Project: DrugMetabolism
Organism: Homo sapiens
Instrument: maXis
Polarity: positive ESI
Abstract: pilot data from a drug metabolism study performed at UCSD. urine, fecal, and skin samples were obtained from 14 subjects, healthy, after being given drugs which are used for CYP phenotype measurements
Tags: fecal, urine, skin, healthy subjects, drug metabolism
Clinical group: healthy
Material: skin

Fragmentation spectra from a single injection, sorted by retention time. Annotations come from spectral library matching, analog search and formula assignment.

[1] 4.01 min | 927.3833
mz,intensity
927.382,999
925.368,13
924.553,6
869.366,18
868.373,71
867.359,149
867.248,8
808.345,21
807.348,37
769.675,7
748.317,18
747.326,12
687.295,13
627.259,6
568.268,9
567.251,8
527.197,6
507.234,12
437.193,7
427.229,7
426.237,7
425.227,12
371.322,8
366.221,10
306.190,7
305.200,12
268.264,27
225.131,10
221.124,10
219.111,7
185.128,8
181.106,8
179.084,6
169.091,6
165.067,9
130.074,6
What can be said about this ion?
Not annotated.

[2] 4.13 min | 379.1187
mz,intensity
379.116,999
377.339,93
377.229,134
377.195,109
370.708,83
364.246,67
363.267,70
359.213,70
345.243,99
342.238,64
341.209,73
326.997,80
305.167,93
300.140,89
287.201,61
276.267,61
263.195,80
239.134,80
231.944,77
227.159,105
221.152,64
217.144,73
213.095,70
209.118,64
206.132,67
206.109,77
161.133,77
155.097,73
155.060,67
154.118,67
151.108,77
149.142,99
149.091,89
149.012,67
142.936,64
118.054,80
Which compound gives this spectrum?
Unassigned.

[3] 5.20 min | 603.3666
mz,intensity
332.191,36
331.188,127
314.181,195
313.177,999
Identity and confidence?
Composition C36H52NaO6+; not identified further.

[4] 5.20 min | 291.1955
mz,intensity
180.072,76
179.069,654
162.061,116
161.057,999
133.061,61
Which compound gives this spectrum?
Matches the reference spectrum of Octinoxate. Formula C18H26O3, ion [M+H]+, structure CCCCC(CC)COC(=O)C=Cc1ccc(OC)cc1. Compound class: Cinnamic acids and derivatives.
Fragment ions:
161.057: C10H9O2+
179.069: C10H11O3+

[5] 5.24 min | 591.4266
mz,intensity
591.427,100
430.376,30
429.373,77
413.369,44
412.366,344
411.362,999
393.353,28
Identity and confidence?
Likely formula C35H58O7 ([M+H]+, ion C35H59O7+).
Fragment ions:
411.362: C29H47O+
429.373: C29H49O2+
591.427: precursor
Possible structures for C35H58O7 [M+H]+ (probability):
CCC(CCC(C)C1CCC2C3C(=O)C=C4CC(OC5OC(CO)C(O)C(O)C5O)CCC4(C)C3CCC12C)C(C)C, p=47%
something else, p=53%

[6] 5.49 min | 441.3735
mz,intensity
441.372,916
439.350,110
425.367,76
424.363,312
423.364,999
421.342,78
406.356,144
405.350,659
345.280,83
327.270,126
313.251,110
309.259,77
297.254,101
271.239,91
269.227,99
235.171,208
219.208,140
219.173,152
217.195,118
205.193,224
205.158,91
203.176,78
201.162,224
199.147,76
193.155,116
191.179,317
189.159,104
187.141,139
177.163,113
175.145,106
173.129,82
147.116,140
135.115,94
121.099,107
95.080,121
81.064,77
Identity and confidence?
Composition C30H49O2+; not identified further.
Fragment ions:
135.115: C10H15+
147.116: C11H15+
175.145: C13H19+
177.163: C13H21+
191.179: C14H23+
193.155: C13H21O+
199.147: C15H19+
201.162: C15H21+
203.176: C15H23+
205.158: C14H21O+
205.193: C15H25+
217.195: C16H25+
219.173: C15H23O+
219.208: C16H27+
269.227: C20H29+
271.239: C20H31+
297.254: C22H33+
313.251: C22H33O+
327.270: C23H35O+
345.280: C23H37O2+ loss of C7H12
405.350: C30H45+ loss of 2 H2O
423.364: C30H47O+ loss of H2O
441.372: precursor

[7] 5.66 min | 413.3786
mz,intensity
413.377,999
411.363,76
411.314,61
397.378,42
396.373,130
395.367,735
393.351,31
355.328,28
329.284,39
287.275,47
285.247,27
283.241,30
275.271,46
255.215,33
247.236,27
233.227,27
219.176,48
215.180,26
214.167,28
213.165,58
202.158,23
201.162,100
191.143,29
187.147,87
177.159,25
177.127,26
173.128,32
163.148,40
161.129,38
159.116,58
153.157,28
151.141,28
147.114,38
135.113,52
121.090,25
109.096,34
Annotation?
Tentative composition C29H49O+.
Fragment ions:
159.116: C12H15+
163.148: C12H19+
187.147: C14H19+
201.162: C15H21+
275.271: C20H35+
283.241: C21H31+
329.284: C23H37O+ loss of C6H12
395.367: C29H47+ loss of H2O
413.377: precursor

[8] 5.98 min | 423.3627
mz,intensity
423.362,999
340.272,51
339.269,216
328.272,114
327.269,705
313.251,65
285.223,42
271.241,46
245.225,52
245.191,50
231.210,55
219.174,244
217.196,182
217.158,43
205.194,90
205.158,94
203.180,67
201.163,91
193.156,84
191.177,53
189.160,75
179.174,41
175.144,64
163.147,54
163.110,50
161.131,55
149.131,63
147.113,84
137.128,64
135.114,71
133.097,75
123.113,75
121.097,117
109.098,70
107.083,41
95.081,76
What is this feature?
Tentative composition C30H47O+.
Fragment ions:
149.131: C11H17+
161.131: C12H17+
163.110: C11H15O+
163.147: C12H19+
191.177: C14H23+
193.156: C13H21O+
201.163: C15H21+
203.180: C15H23+
205.158: C14H21O+
205.194: C15H25+
217.158: C15H21O+
217.196: C16H25+
219.174: C15H23O+
231.210: C17H27+
245.191: C17H25O+
245.225: C18H29+
271.241: C20H31+
313.251: C22H33O+
327.269: C23H35O+ loss of C7H12
339.269: C24H35O+ loss of C6H12
423.362: precursor

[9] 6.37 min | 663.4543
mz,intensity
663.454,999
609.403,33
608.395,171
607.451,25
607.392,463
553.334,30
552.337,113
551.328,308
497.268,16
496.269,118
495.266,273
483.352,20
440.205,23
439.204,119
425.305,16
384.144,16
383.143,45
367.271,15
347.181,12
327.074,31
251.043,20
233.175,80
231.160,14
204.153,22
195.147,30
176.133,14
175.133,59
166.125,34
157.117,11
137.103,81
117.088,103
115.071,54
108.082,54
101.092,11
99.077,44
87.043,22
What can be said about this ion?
Formula C42H63O4P, ion [M+H]+. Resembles Tris(2,4-di-tert-butylphenyl)phosphate (CC(C)(C)c1ccc(OP(=O)(Oc2ccc(C(C)(C)C)cc2C(C)(C)C)Oc2ccc(C(C)(C)C)cc2C(C)(C)C)c(C(C)(C)C)c1) but not peak for peak; possibly an isomer. Class: Organic acids and derivatives / Organic phosphoric acids and derivatives.
Fragment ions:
327.074: C18H16O4P+
439.204: C26H32O4P+
495.266: C30H40O4P+
551.328: C34H48O4P+
607.392: C38H56O4P+ loss of C4H8
609.403: C38H58O4P+ loss of C4H6
663.454: precursor

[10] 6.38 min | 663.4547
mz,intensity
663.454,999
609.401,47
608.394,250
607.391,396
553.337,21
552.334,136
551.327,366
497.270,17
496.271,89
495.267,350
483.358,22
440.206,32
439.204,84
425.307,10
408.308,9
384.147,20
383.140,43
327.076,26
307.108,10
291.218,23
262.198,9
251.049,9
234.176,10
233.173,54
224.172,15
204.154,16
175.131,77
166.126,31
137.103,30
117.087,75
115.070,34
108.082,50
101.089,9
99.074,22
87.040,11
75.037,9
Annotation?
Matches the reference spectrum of Tris(2,4-di-tert-butylphenyl)phosphate. Formula C42H63O4P, ion [M+H]+, structure CC(C)(C)c1ccc(OP(=O)(Oc2ccc(C(C)(C)C)cc2C(C)(C)C)Oc2ccc(C(C)(C)C)cc2C(C)(C)C)c(C(C)(C)C)c1. (Organic phosphoric acids and derivatives).
Fragment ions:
383.140: C22H24O4P+
439.204: C26H32O4P+
495.267: C30H40O4P+
551.327: C34H48O4P+
607.391: C38H56O4P+ loss of C4H8
663.454: precursor

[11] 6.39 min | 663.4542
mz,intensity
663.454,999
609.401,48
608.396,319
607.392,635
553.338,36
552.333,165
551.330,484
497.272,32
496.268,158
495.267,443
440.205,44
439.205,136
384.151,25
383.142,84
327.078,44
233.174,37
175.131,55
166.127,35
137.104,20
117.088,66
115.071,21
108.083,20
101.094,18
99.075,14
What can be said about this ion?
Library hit: Tris(2,4-di-tert-butylphenyl)phosphate; C42H63O4P; [M+H]+; CC(C)(C)c1ccc(OP(=O)(Oc2ccc(C(C)(C)C)cc2C(C)(C)C)Oc2ccc(C(C)(C)C)cc2C(C)(C)C)c(C(C)(C)C)c1. Belongs to Organic acids and derivatives > Organic phosphoric acids and derivatives.
Fragment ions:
383.142: C22H24O4P+
495.267: C30H40O4P+
551.330: C34H48O4P+
607.392: C38H56O4P+ loss of C4H8
663.454: precursor

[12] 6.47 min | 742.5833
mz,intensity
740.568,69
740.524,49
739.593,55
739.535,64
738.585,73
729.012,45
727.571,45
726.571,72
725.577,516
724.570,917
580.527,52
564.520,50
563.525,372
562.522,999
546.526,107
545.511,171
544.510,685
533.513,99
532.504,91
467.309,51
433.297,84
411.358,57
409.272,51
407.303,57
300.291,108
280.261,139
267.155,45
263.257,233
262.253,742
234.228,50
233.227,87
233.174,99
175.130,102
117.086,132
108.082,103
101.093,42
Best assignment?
Likely formula C42H79NO9 ([M+H]+, ion C42H80NO9+). Class: Sphingolipids.
Fragment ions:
175.130: C9H19O3+
233.174: C12H25O4+
233.227: C17H29+
262.253: C18H32N+
267.155: C15H23O4+
280.261: C18H34NO+
300.291: C18H38NO2+
532.504: C35H66NO2+
544.510: C36H66NO2+
546.526: C36H68NO2+
562.522: C36H68NO3+
580.527: C36H70NO4+
724.570: C42H78NO8+ loss of H2O
